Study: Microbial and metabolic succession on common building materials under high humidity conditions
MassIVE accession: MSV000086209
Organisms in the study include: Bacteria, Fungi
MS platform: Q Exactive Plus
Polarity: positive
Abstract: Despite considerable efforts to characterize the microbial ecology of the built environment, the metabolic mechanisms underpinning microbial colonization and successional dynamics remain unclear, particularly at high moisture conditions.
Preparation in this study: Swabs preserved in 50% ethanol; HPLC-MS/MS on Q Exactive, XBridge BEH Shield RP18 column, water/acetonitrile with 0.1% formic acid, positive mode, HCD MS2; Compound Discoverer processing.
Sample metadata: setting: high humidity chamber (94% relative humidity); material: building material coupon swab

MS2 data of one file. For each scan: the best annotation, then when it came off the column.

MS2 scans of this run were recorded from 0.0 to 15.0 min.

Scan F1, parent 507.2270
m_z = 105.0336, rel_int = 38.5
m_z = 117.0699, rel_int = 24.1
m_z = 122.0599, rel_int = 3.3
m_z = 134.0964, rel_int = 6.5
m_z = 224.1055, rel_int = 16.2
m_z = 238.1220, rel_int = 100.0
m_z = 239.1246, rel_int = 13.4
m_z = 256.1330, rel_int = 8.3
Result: Asperphenamate, C32H30N2O4, [M+H]+, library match (level 2). SMILES O=C(NC(COC(=O)C(Cc1ccccc1)NC(=O)c1ccccc1)Cc1ccccc1)c1ccccc1. Compound class: Organic acids and derivatives > Carboxylic acids and derivatives. It comes off at 570 s.
Peak assignments: 256.1330: C16H18NO2+; 238.1220: C16H16NO+ (*CC(Cc1ccccc1)NC(=O)c1ccccc1); 224.1055: C15H14NO+ (*C(Cc1ccccc1)NC(=O)c1ccccc1); 134.0964: C9H12N+; 122.0599: C7H8NO+ (*NC(=O)c1ccccc1); 117.0699: C9H9+; 105.0336: C7H5O+ benzoyl

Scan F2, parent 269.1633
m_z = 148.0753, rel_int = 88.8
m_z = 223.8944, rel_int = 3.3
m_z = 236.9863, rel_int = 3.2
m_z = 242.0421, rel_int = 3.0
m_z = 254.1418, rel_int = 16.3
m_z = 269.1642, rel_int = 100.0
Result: C17H20N2O, seen as [M+H]+; assigned to Michler`s ketone, CN(C)c1ccc(C(=O)c2ccc(N(C)C)cc2)cc1. Likely class: Benzene and substituted derivatives. It comes off at 560 s.
Peak assignments: 269.1642: C17H21N2O+ (precursor); 254.1418: C16H18N2O+•; 148.0753: C9H10NO+ (*C(=O)c1ccc(N(C)C)cc1)
Possible structures for C17H20N2O [M+H]+ (probability): Michler`s ketone, CN(C)c1ccc(C(=O)c2ccc(N(C)C)cc2)cc1 0.90; 1,3-diethyldiphenylurea, CCN(C(=O)N(CC)c1ccccc1)c1ccccc1 0.04; none of these 0.06

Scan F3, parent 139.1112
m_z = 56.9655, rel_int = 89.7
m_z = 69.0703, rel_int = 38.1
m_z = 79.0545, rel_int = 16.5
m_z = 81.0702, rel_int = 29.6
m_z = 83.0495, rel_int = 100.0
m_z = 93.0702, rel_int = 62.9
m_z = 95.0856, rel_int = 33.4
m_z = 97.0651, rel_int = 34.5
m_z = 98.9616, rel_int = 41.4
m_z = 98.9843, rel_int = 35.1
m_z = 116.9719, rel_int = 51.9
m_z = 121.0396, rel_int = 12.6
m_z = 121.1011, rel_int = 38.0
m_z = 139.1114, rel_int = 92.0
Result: Ion formula C9H15O+; adduct and structure open. It comes off at 544 s.
Peak assignments: 139.1114: C9H15O+ (precursor); 121.1011: C9H13+ loss of H2O; 97.0651: C6H9O+ loss of C3H6; 95.0856: C7H11+ loss of C2H4O; 93.0702: C7H9+ loss of C2H6O; 83.0495: C5H7O+ loss of C4H8; 81.0702: C6H9+ loss of C3H6O; 79.0545: C6H7+ loss of C3H8O; 69.0703: C5H9+ loss of C4H6O

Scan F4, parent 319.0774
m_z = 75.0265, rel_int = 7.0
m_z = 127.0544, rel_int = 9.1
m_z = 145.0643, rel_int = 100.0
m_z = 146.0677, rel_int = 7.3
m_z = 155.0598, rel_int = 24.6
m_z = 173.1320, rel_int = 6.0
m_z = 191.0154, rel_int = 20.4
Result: Ion C20H15O2S+, likely [M+H]+ of C20H14O2S; structure open. It comes off at 615 s.
Peak assignments: 191.0154: C10H7O2S+; 145.0643: C10H9O+; 127.0544: C10H7+
Possible structures for C20H14O2S [M+H]+ (probability): 2-naphthalen-2-ylsulfonylnaphthalene, O=S(=O)(c1ccc2ccccc2c1)c1ccc2ccccc2c1 0.18; 1-naphthalen-1-ylsulfonylnaphthalene, O=S(=O)(c1cccc2ccccc12)c1cccc2ccccc12 0.15; 2-naphthalen-1-ylsulfonylnaphthalene, O=S(=O)(c1ccc2ccccc2c1)c1cccc2ccccc12 0.10; none of these 0.57

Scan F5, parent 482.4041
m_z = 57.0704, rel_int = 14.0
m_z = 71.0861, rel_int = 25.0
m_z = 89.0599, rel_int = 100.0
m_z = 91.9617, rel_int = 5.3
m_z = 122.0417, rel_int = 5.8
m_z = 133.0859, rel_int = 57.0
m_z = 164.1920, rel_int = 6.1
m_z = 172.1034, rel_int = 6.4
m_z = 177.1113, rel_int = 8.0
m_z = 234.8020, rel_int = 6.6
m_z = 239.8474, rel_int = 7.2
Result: Ion C25H56NO7+, likely [M+NH4]+ of C25H52O7; structure open. It comes off at 622 s.
Peak assignments: 71.0861: C5H11+; 57.0704: C4H9+
Possible structures for C25H52O7 [M+NH4]+ (probability): CCCCCCCCCCCCCOCCOCCOCCOCCOCCOCCO 0.30; CC(C)CCCCCCCCCCOCCOCCOCCOCCOCCOCCO 0.11; none of these 0.59

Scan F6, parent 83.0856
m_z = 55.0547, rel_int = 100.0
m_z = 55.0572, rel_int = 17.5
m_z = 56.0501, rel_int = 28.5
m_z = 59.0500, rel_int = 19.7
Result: Ion formula C6H11+; adduct and structure open. May be an in-source fragment. It comes off at 531 s.
Peak assignments: 55.0547: C4H7+ loss of C2H4

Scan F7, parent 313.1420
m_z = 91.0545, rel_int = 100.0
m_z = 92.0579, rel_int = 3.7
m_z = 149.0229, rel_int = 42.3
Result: Benzyl butyl phthalate, CCCCOC(=O)c1ccccc1C(=O)OCc1ccccc1 or a close isomer (C19H20O4, [M+H]+). Likely class: Benzene and substituted derivatives. It comes off at 527 s.
Peak assignments: 149.0229: C8H5O3+; 91.0545: C7H7+
Possible structures for C19H20O4 [M+H]+ (probability): Benzyl butyl phthalate, CCCCOC(=O)c1ccccc1C(=O)OCc1ccccc1 0.48; none of these 0.52

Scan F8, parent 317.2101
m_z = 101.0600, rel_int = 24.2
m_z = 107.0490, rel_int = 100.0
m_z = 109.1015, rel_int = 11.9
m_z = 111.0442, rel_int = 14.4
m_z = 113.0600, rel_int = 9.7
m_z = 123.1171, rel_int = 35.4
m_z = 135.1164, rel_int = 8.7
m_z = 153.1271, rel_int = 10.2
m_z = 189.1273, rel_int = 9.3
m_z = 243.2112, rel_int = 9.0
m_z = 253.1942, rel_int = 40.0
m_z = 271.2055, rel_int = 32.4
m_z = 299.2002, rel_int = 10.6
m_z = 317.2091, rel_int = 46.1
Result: Ion formula C20H29O3+; adduct and structure open. It comes off at 525 s.
Peak assignments: 317.2091: C20H29O3+ (precursor); 299.2002: C20H27O2+ loss of H2O; 271.2055: C19H27O+ loss of CH2O2; 253.1942: C19H25+ loss of CH2O2 + H2O; 243.2112: C18H27+ loss of C2H2O3; 189.1273: C13H17O+; 153.1271: C10H17O+; 135.1164: C10H15+; 123.1171: C9H15+; 113.0600: C6H9O2+; 111.0442: C6H7O2+; 109.1015: C8H13+; 107.0490: C7H7O+; 101.0600: C5H9O2+

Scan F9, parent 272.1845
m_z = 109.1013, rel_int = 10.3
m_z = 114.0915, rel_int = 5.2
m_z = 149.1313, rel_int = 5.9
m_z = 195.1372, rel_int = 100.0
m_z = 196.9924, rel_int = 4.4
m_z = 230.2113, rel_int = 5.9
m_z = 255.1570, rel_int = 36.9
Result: Ion C14H26NO4+, likely [M+NH4]+ of C14H22O4; structure open. It comes off at 527 s.
Peak assignments: 195.1372: C12H19O2+ loss of C2H7NO2; 109.1013: C8H13+

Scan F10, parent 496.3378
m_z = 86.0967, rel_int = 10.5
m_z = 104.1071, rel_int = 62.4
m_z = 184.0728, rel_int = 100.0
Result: [M+H]+ of LPC 16:0, C24H50NO7P (rule-based lipid annotation). The spectrum gives chain length, not branching or attachment site. It comes off at 567 s.
Peak assignments: 184.0728: C5H15NO4P+; 104.1071: C5H14NO+; 86.0967: C5H12N+

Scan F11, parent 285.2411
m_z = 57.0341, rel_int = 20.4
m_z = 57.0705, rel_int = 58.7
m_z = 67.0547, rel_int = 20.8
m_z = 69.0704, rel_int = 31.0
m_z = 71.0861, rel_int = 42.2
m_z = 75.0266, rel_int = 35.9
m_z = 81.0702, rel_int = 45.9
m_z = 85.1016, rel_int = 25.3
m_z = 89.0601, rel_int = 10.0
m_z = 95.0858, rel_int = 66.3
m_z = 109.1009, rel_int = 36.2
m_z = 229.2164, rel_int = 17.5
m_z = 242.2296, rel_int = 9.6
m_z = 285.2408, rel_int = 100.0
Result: Ion formula C17H33O3+; adduct and structure open. It comes off at 619 s.
Peak assignments: 285.2408: C17H33O3+ (precursor); 229.2164: C14H29O2+ loss of C3H4O; 109.1009: C8H13+; 95.0858: C7H11+; 85.1016: C6H13+; 81.0702: C6H9+; 71.0861: C5H11+; 69.0704: C5H9+; 67.0547: C5H7+; 57.0705: C4H9+; 57.0341: C3H5O+

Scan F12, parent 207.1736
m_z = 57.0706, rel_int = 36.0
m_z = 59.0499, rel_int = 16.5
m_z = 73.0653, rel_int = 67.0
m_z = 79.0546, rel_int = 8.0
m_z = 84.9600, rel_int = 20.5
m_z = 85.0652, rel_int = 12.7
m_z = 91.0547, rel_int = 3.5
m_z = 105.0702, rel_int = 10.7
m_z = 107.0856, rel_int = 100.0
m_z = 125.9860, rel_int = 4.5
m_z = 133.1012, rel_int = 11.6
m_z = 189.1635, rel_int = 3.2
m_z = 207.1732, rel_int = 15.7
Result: Ion formula C14H23O+; adduct and structure open. It comes off at 590 s.
Peak assignments: 207.1732: C14H23O+ (precursor); 133.1012: C10H13+ loss of C4H10O; 107.0856: C8H11+; 105.0702: C8H9+; 85.0652: C5H9O+; 79.0546: C6H7+; 73.0653: C4H9O+; 59.0499: C3H7O+; 57.0706: C4H9+

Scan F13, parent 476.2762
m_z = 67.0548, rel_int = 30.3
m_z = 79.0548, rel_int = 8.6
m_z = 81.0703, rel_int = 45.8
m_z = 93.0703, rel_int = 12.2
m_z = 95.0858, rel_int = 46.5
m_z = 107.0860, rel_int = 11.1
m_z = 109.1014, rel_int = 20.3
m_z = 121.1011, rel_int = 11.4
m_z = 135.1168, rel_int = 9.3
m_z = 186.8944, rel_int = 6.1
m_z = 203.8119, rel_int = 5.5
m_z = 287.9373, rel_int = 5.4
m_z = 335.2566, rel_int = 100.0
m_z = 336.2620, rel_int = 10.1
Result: [M+H]+ of LPE 18:3, C23H42NO7P (rule-based lipid annotation). The chain is known only by its carbons and double bonds. It comes off at 526 s.
Peak assignments: 335.2566: C21H35O3+; 135.1168: C10H15+; 121.1011: C9H13+; 109.1014: C8H13+; 107.0860: C8H11+; 95.0858: C7H11+; 93.0703: C7H9+; 81.0703: C6H9+; 79.0548: C6H7+; 67.0548: C5H7+

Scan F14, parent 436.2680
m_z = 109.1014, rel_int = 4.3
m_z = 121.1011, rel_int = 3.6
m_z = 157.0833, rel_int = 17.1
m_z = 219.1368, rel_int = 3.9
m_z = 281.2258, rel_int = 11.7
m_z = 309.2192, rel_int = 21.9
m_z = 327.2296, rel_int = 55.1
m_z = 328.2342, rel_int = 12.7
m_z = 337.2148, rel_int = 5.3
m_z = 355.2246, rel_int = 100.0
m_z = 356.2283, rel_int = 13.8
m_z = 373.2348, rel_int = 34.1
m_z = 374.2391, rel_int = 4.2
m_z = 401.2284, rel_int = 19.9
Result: Ion C24H38NO6+, likely [M+NH4]+ of C24H34O6; structure open. It comes off at 537 s.
Peak assignments: 373.2348: C23H33O4+ loss of CH5NO2; 355.2246: C23H31O3+ loss of CH7NO3; 337.2148: C23H29O2+ loss of CH9NO4; 309.2192: C22H29O+; 281.2258: C21H29+; 109.1014: C8H13+
Possible structures for C24H34O6 [M+NH4]+ (probability): CC(C)C1=CC23CCC4C(C)(C(=O)O)CCCC4(C)C2CC1C(C(=O)O)C3C(=O)O 0.36; CC(C)C1=CC23CCC4C(C)(C(=O)O)CCCC4(C)C2CC1C(OC=O)C3C(=O)O 0.06; CC(C)C12C=C3C(CC4C(C)(C(=O)O)CCCC4(C)C3CC1)C(C(=O)O)C2C(=O)O 0.04; none of these 0.54

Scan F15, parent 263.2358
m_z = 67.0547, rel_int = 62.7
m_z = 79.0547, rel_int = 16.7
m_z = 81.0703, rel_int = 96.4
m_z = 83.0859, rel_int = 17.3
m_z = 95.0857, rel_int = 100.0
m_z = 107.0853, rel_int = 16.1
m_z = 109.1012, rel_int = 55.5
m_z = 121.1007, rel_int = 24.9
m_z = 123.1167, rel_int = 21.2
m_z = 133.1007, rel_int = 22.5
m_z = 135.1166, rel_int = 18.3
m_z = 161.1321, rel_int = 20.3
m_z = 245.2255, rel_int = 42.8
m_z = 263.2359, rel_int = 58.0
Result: Ion formula C18H31O+; adduct and structure open. Likely class: Fatty Acyls. It comes off at 642 s.
Peak assignments: 263.2359: C18H31O+ (precursor); 245.2255: C18H29+ loss of H2O; 161.1321: C12H17+; 135.1166: C10H15+; 133.1007: C10H13+; 123.1167: C9H15+; 121.1007: C9H13+; 109.1012: C8H13+; 107.0853: C8H11+; 95.0857: C7H11+; 83.0859: C6H11+; 81.0703: C6H9+; 79.0547: C6H7+; 67.0547: C5H7+

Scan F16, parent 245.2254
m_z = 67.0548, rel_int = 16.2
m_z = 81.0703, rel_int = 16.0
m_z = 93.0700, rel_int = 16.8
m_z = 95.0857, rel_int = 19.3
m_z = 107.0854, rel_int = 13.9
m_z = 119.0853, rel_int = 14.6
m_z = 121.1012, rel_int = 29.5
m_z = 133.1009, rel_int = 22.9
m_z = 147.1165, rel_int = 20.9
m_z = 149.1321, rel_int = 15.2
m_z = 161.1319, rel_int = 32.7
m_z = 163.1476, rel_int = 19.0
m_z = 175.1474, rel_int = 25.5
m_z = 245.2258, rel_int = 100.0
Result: Ion formula C18H29+; adduct and structure open. It comes off at 632 s.
Peak assignments: 245.2258: C18H29+ (precursor); 175.1474: C13H19+ loss of C5H10; 163.1476: C12H19+ loss of C6H10; 161.1319: C12H17+ loss of C6H12; 149.1321: C11H17+ loss of C7H12; 147.1165: C11H15+ loss of C7H14; 133.1009: C10H13+; 121.1012: C9H13+; 119.0853: C9H11+; 107.0854: C8H11+; 95.0857: C7H11+; 93.0700: C7H9+; 81.0703: C6H9+; 67.0548: C5H7+

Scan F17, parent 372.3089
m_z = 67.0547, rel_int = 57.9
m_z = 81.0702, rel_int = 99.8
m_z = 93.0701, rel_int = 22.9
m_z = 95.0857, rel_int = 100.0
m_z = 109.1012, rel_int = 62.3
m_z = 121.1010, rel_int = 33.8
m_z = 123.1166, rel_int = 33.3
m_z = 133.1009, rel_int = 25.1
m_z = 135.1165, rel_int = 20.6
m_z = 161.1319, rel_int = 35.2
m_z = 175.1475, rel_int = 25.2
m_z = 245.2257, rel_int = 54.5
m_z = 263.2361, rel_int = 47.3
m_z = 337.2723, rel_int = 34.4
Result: MG 18:2, C21H38O4, [M+NH4]+ (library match). It comes off at 642 s.
Peak assignments: 337.2723: C21H37O3+ loss of H2O + NH3; 263.2361: C18H31O+; 245.2257: C18H29+; 175.1475: C13H19+; 161.1319: C12H17+; 135.1165: C10H15+; 133.1009: C10H13+; 123.1166: C9H15+; 121.1010: C9H13+; 109.1012: C8H13+; 95.0857: C7H11+; 93.0701: C7H9+; 81.0702: C6H9+

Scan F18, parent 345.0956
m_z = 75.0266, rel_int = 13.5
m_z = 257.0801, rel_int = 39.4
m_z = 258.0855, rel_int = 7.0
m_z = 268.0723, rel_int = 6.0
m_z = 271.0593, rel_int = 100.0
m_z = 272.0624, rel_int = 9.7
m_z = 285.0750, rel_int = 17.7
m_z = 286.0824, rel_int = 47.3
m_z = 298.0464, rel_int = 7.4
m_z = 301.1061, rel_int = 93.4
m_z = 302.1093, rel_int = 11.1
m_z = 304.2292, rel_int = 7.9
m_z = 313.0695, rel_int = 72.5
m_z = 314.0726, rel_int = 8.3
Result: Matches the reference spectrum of Trypacidin. Formula C18H16O7, ion [M+H]+, structure COC(=O)C1=CC(=O)C=C(OC)C12Oc1cc(C)cc(OC)c1C2=O. It comes off at 519 s.
Peak assignments: 313.0695: C17H13O6+ loss of CH4O; 301.1061: C17H17O5+ loss of CO2; 286.0824: C16H14O5+•; 285.0750: C16H13O5+ (*C1=CC(=O)C=C(OC)C12Oc1cc(C)cc(OC)c1C2=O); 271.0593: C15H11O5+ loss of C3H6O2; 257.0801: C15H13O4+ loss of C3H4O3

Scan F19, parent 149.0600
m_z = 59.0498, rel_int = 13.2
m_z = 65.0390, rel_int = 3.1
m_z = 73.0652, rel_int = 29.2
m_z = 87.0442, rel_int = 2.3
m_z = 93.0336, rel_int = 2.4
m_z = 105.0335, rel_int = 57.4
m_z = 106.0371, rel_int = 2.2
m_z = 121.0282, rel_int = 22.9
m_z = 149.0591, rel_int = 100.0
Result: Ion formula C9H9O2+; adduct and structure open. It comes off at 563 s.
Peak assignments: 149.0591: C9H9O2+ (precursor); 121.0282: C7H5O2+ loss of C2H4; 105.0335: C7H5O+ loss of C2H4O; 93.0336: C6H5O+ loss of C3H4O; 65.0390: C5H5+ loss of C4H4O2
Possible structures (probability): 2-Hydroxyethyl benzoate, O=C(OCCO)c1ccccc1 as [M+H-H2O]+ 0.22; Vinyl benzoate, C=COC(=O)c1ccccc1 as [M+H]+ 0.05; Cinnamic acid, O=C(O)C=Cc1ccccc1 as [M+H]+ 0.04; none of these 0.69

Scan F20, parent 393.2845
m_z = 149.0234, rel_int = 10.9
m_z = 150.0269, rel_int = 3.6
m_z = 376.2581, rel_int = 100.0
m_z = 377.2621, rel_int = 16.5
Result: Tentative composition C21H37N4O3+. It comes off at 560 s.
Peak assignments: 376.2581: C21H34N3O3+ loss of NH3; 149.0234: C8H5O3+
Possible structures for C21H33N3O3 [M+NH4]+ (probability): CC(C)(C)C(=O)Nc1cc(NC(=O)C(C)(C)C)cc(NC(=O)C(C)(C)C)c1 0.25; none of these 0.75

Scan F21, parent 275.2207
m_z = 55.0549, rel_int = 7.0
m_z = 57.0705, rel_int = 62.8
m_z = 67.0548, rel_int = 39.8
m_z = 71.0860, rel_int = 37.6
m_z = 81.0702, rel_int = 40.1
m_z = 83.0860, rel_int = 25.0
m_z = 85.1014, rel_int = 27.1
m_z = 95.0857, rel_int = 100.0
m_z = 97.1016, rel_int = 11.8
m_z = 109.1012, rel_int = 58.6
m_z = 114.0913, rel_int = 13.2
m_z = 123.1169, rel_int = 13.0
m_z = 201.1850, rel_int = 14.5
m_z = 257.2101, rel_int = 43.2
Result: [M+H]+ of MG 12:0, C15H30O4. It comes off at 577 s.
Peak assignments: 257.2101: C15H29O3+ loss of H2O; 201.1850: C12H25O2+ loss of C3H6O2; 123.1169: C9H15+; 109.1012: C8H13+; 97.1016: C7H13+; 95.0857: C7H11+; 85.1014: C6H13+; 83.0860: C6H11+; 81.0702: C6H9+; 71.0860: C5H11+; 67.0548: C5H7+; 57.0705: C4H9+; 55.0549: C4H7+

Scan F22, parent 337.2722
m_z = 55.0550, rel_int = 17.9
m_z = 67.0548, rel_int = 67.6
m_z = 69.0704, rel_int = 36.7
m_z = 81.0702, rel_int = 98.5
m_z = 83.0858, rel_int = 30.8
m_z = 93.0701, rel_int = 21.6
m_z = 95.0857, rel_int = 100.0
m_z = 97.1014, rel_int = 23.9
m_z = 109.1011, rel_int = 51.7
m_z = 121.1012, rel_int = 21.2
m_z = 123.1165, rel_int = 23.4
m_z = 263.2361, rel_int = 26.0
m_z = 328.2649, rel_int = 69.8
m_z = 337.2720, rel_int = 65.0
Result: Ion formula C21H37O3+; adduct and structure open. It comes off at 641 s.
Peak assignments: 337.2720: C21H37O3+ (precursor); 263.2361: C18H31O+ loss of C3H6O2; 123.1165: C9H15+; 121.1012: C9H13+; 109.1011: C8H13+; 97.1014: C7H13+; 95.0857: C7H11+; 93.0701: C7H9+; 83.0858: C6H11+; 81.0702: C6H9+; 69.0704: C5H9+; 67.0548: C5H7+; 55.0550: C4H7+

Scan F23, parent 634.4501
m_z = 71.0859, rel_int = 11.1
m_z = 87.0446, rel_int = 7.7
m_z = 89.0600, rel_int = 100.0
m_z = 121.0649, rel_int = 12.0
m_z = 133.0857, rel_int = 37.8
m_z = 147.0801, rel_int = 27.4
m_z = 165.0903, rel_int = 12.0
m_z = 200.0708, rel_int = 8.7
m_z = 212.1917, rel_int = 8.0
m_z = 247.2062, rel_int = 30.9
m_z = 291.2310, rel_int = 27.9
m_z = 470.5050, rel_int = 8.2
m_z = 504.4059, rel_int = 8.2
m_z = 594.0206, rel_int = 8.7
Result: C33H60O10, [M+NH4]+: Nonoxynol-9 or an isomer (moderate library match). CCCCCCCCCc1ccc(OCCOCCOCCOCCOCCOCCOCCOCCOCCO)cc1. It comes off at 586 s.
Peak assignments: 291.2310: C19H31O2+; 247.2062: C17H27O+; 165.0903: C10H13O2+; 147.0801: C10H11O+; 133.0857: C6H13O3+; 121.0649: C8H9O+; 89.0600: C4H9O2+; 87.0446: C4H7O2+; 71.0859: C5H11+

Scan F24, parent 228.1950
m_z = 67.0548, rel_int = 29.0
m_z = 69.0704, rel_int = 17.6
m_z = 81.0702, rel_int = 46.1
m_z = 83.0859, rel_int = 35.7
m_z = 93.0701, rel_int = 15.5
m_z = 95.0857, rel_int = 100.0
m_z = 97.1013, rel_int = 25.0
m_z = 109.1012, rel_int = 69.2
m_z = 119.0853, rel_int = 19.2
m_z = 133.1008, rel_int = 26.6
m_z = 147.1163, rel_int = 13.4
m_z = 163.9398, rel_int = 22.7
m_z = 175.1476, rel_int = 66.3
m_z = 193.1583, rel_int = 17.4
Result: Ion formula C13H26NO2+; adduct and structure open. Likely class: Fatty Acyls. It comes off at 523 s.
Peak assignments: 193.1583: C13H21O+ loss of H2O + NH3; 175.1476: C13H19+ loss of 2 H2O + NH3; 147.1163: C11H15+ loss of C2H11NO2; 133.1008: C10H13+ loss of C3H13NO2; 119.0853: C9H11+; 109.1012: C8H13+; 97.1013: C7H13+; 95.0857: C7H11+; 93.0701: C7H9+; 83.0859: C6H11+; 81.0702: C6H9+; 69.0704: C5H9+; 67.0548: C5H7+

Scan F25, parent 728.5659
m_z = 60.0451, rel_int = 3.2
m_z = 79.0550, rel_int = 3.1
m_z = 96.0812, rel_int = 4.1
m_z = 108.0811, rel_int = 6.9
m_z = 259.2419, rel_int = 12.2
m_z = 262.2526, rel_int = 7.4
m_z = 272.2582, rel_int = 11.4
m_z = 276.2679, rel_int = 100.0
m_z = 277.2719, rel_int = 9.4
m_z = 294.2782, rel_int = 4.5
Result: [M+H]+ of HexCer 35:2;O3, C41H77NO9. It comes off at 582 s.
Peak assignments: 294.2782: C19H36NO+; 276.2679: C19H34N+; 272.2582: C16H34NO2+; 262.2526: C18H32N+; 259.2419: C19H31+; 108.0811: C7H10N+; 96.0812: C6H10N+

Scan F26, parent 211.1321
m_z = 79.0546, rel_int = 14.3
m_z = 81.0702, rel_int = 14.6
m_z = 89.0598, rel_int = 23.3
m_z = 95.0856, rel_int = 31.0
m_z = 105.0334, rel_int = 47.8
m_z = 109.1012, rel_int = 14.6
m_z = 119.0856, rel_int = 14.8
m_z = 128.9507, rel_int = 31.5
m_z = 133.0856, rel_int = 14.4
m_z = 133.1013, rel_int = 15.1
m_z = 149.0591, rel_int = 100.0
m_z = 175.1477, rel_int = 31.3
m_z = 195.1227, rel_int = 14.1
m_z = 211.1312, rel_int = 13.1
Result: Ion C12H19O3+, likely [M+H]+ of C12H18O3; structure open. It comes off at 520 s.
Peak assignments: 211.1312: C12H19O3+ (precursor); 149.0591: C9H9O2+ loss of C3H10O; 133.1013: C10H13+ loss of C2H6O3; 119.0856: C9H11+ loss of C3H8O3; 109.1012: C8H13+; 105.0334: C7H5O+; 95.0856: C7H11+; 81.0702: C6H9+; 79.0546: C6H7+

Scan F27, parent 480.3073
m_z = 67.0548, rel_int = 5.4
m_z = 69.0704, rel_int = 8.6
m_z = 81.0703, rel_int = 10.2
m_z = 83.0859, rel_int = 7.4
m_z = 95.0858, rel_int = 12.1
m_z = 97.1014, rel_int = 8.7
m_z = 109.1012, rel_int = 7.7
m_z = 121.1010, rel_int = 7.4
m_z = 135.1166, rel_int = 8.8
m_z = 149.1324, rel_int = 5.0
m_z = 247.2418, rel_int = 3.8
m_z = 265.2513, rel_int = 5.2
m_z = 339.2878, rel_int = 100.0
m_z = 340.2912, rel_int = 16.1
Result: LPE 18:1, C23H46NO7P, [M+H]+; lysophosphatidylethanolamine by its class-specific fragments. It comes off at 559 s.
Peak assignments: 339.2878: C21H39O3+; 265.2513: C18H33O+; 149.1324: C11H17+; 135.1166: C10H15+; 121.1010: C9H13+; 109.1012: C8H13+; 97.1014: C7H13+; 95.0858: C7H11+; 83.0859: C6H11+; 81.0703: C6H9+; 69.0704: C5H9+; 67.0548: C5H7+
